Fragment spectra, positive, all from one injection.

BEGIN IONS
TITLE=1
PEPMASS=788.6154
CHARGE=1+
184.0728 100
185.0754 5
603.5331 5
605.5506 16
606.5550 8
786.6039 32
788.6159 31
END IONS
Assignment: Main product ions: 605.5506 C39H73O4+, 603.5331 C39H71O4+, 184.0728 C5H15NO4P+. PC 36:1, C44H86NO8P, [M+H]+; phosphatidylcholine by its class-specific fragments. Only the total of carbons and double bonds is known. RT = 627 s

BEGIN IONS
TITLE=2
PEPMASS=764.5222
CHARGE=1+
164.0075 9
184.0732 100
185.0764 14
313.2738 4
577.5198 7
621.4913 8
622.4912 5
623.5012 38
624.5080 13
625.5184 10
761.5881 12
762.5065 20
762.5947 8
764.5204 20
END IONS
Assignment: Peaks explained: 625.5184 C41H69O4+, 624.5080 C37H71NO4P+, 621.4913 C41H65O4+, 577.5198 C37H69O4+, 313.2738 C19H37O3+, 184.0732 C5H15NO4P+. The ion is C43H75NO8P+. Class: Glycerophospholipids. (p = 0.99). RT = 690 s

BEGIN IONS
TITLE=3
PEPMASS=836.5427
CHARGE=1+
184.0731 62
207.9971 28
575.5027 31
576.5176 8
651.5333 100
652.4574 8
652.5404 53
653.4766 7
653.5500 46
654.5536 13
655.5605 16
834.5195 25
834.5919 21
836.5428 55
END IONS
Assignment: Fragment formulas: 653.5500 C43H73O4+, 652.5404 C39H75NO4P+, 184.0731 C5H15NO4P+. Ion C46H79NO10P+, likely [M+H]+ of C46H78NO10P; structure open. Class: Glycerophospholipids. (p = 0.94). RT = 652 s

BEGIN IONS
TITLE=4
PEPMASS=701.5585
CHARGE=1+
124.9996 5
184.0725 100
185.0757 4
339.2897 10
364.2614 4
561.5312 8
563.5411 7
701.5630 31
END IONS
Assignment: Fragments are those of a sphingomyelin. Mass fits SM 34:2;O2, C39H77N2O6P, as [M+H]+. Sum composition; the individual chains are not resolved. RT = 578 s

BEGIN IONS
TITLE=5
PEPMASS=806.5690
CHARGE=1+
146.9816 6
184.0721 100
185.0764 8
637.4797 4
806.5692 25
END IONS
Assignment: Ion C46H81NO8P+, likely [M+H]+ of C46H80NO8P; structure open. Class: Glycerophospholipids. (p = 0.90). RT = 755 s

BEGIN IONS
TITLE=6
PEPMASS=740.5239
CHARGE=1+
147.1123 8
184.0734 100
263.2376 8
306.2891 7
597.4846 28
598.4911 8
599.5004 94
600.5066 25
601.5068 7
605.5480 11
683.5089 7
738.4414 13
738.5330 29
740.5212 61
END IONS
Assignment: The ion is C41H75NO8P+. (p = 1.00). RT = 651 s

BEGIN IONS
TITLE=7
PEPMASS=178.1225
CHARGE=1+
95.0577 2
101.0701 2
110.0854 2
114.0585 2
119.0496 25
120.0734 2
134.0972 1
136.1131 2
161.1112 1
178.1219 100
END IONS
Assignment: The ion is C11H16NO+. (p = 0.95). RT = 880 s

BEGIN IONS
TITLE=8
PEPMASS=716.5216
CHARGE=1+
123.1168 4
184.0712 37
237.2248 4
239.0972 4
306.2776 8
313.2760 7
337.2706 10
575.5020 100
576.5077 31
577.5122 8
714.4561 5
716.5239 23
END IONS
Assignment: The ion is C39H75NO8P+. Class: Glycerophospholipids. (p = 0.99). RT = 709 s

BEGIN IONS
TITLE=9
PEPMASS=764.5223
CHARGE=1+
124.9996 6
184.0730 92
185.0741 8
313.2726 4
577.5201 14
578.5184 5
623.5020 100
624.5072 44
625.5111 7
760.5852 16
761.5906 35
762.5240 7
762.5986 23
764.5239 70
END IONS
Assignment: Fragment formulas: 577.5201 C37H69O4+, 184.0730 C5H15NO4P+. The ion is C43H75NO8P+. Class: Glycerophospholipids. (p = 0.99). RT = 664 s

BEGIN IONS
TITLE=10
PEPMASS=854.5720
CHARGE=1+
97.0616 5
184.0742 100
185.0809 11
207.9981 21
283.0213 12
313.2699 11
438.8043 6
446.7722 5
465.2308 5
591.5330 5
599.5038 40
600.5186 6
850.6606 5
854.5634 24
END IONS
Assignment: Fragment formulas: 599.5038 C39H67O4+, 591.5330 C38H71O4+, 185.0809 C9H13O4+. [M+H]+ of PC 42:10, C50H80NO8P (rule-based lipid annotation). RT = 631 s

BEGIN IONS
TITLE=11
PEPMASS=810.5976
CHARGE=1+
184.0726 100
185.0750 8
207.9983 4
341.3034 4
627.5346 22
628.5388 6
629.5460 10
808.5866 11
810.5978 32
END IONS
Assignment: Ion C46H85NO8P+, likely [M+H]+ of C46H84NO8P; structure open. Class: Glycerophospholipids. (p = 0.92). RT = 610 s

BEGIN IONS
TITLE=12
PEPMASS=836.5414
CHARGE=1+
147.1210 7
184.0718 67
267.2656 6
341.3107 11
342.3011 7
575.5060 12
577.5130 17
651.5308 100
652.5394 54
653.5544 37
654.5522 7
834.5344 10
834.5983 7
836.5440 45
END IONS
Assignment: Fragment formulas: 653.5544 C43H73O4+, 342.3011 C20H40NO3+, 267.2656 C18H35O+. PS 40:6, C46H78NO10P, [M+H]+; phosphatidylserine by its class-specific fragments. RT = 521 s

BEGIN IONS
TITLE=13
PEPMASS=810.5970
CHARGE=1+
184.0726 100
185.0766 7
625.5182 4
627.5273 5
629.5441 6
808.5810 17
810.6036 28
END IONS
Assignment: Ion C46H85NO8P+, likely [M+H]+ of C46H84NO8P; structure open. (p = 0.93). RT = 529 s

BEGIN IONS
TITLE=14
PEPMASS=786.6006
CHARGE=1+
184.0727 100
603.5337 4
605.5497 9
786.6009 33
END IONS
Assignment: PC 36:2, C44H84NO8P, [M+H]+; phosphatidylcholine by its class-specific fragments. RT = 505 s

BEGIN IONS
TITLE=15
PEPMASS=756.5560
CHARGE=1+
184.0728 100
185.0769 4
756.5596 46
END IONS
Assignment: PC 34:3, C42H78NO8P, [M+H]+; phosphatidylcholine by its class-specific fragments. RT = 589 s

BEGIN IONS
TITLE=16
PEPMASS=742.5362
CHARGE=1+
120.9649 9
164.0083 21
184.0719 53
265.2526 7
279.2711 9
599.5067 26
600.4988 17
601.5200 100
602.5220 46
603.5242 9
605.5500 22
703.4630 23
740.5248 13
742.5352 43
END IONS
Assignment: Assigned ions: 605.5500 C39H73O4+, 601.5200 C39H69O4+, 600.4988 C38H66NO4+, 599.5067 C39H67O4+, 265.2526 C18H33O+, 184.0719 C5H15NO4P+. The ion is C41H77NO8P+. Class: Glycerophospholipids. (p = 0.99). RT = 724 s

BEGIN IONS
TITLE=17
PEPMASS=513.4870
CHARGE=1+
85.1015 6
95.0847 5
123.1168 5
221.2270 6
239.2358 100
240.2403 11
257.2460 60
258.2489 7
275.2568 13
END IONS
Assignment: Fragments: 275.2568 C16H35O3+, 257.2460 C16H33O2+, 239.2358 C16H31O+, 85.1015 C6H13+. The ion is C32H65O4+. (p = 1.00). RT = 466 s

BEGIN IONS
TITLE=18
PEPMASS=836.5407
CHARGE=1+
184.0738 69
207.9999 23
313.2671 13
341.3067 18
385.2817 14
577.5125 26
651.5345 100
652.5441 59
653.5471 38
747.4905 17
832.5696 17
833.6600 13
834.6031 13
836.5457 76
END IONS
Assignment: PS 40:6, C46H78NO10P, [M+H]+; phosphatidylserine by its class-specific fragments. Only the total of carbons and double bonds is known. RT = 450 s

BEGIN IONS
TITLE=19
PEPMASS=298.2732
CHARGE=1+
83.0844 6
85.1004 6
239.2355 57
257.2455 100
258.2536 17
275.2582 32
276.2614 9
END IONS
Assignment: Assigned ions: 257.2455 C16H33O2+, 239.2355 C16H31O+, 85.1004 C6H13+, 83.0844 C6H11+. The ion is C18H36NO2+. (p = 0.95). RT = 467 s

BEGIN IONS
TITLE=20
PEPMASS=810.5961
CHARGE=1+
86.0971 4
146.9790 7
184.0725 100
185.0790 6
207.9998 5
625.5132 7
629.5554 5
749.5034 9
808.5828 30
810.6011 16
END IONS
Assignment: Assigned ions: 207.9998 C5H7NO6P+, 185.0790 C9H13O4+, 184.0725 C5H15NO4P+, 86.0971 C5H12N+. Ion C46H85NO8P+, likely [M+H]+ of C46H84NO8P; structure open. Class: Glycerophospholipids. (p = 0.93). RT = 480 s

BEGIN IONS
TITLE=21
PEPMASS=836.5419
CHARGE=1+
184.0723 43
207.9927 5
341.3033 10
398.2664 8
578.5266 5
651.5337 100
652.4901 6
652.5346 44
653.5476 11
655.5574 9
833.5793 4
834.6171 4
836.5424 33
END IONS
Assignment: Ion C46H79NO10P+, likely [M+H]+ of C46H78NO10P; structure open. Class: Glycerophospholipids. (p = 0.95). RT = 551 s

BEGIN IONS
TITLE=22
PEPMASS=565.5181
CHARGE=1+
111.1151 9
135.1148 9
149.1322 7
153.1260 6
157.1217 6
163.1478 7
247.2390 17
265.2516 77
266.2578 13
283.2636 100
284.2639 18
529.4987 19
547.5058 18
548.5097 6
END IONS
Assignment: Peaks explained: 283.2636 C18H35O2+, 265.2516 C18H33O+. The ion is C36H69O4+. Class: Fatty Acyls. (p = 1.00). RT = 484 s

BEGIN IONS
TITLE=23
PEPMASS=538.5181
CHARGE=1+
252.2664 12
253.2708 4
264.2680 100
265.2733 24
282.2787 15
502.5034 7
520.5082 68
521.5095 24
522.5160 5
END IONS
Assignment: Head-group and chain ions give ceramide: Cer 18:1;O2/16:0, C34H67NO3, [M+H]+. RT = 739 s

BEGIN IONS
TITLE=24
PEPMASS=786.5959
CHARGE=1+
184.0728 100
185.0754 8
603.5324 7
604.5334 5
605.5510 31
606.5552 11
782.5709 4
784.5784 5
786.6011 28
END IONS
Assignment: Main product ions: 605.5510 C39H73O4+, 603.5324 C39H71O4+, 184.0728 C5H15NO4P+. Level 3: PC 36:2 | C44H84NO8P | [M+H]+. RT = 436 s

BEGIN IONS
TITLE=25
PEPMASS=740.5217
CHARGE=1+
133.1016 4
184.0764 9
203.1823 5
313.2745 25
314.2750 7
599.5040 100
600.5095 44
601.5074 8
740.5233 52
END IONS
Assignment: The ion is C41H75NO8P+. Class: Glycerophospholipids. (p = 1.00). RT = 686 s

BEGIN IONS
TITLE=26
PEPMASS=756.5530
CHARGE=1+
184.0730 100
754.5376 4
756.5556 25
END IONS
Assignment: PC 34:3, C42H78NO8P, [M+H]+; phosphatidylcholine by its class-specific fragments. Sum composition; the individual chains are not resolved. RT = 669 s

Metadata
MS platform: maXis
Study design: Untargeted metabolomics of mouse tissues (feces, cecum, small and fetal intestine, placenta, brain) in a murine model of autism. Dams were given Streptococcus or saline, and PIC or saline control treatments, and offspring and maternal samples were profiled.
Run type: pooled QC
Dataset: CalTech murine model autism study
